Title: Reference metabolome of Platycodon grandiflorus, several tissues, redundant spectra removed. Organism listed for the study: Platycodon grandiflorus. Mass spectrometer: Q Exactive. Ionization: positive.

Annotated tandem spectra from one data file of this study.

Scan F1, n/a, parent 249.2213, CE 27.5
53.0395,28 "C4H5+"
55.0551,38 "C4H7+"
67.0551,62 "C5H7+"
69.0707,51 "C5H9+"
79.0549,34 "C6H7+"
81.0342,96 "C5H5O+"
81.0706,61 "C6H9+"
83.0498,23 "C5H7O+"
91.0549,19 "C7H7+"
93.0705,30 "C7H9+"
95.0497,44 "C6H7O+"
95.0861,28 "C7H11+"
105.0702,20 "C8H9+"
107.0860,16 "C8H11+"
109.1016,20 "C8H13+"
133.1013,17 "C10H13+"
151.1118,48 "C10H15O+ (loss of C7H14)"
249.2214,100 "C17H29O+ precursor"
Annotation: The ion is C17H29O+.

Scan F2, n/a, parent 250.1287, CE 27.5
69.0342,4 "C4H5O+"
85.0291,20 "C4H5O2+"
88.0764,100 "C4H10NO+"
98.9847,16
Annotation: Likely formula C10H19NO6 ([M+H]+, ion C10H20NO6+).
Ranked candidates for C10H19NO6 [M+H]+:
- 2-(hydroxymethyl)-6-morpholin-4-yloxane-3,4,5-triol, OCC1OC(N2CCOCC2)C(O)C(O)C1O 9%
- N-[3,4,5-trihydroxy-6-(hydroxymethyl)oxan-2-yl]butanamide, CCCC(=O)NC1OC(CO)C(O)C(O)C1O 3%
- other 88%

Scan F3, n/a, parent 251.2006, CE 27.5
67.0551,6 "C5H7+"
69.0708,10 "C5H9+"
81.0706,16 "C6H9+"
85.0654,12 "C5H9O+"
93.0706,7 "C7H9+"
95.0861,17 "C7H11+"
98.9847,6
107.0860,14 "C8H11+"
109.1016,11 "C8H13+"
113.0601,22 "C6H9O2+"
121.1016,13 "C9H13+"
123.1171,27 "C9H15+"
135.1169,9 "C10H15+"
189.1644,6 "C14H21+ (loss of C2H6O2)"
191.1800,7 "C14H23+ (loss of C2H4O2)"
207.1744,10 "C14H23O+ (loss of C2H4O)"
233.1898,17 "C16H25O+ (loss of H2O)"
251.2008,100 "C16H27O2+ precursor"
Annotation: The ion is C16H27O2+.
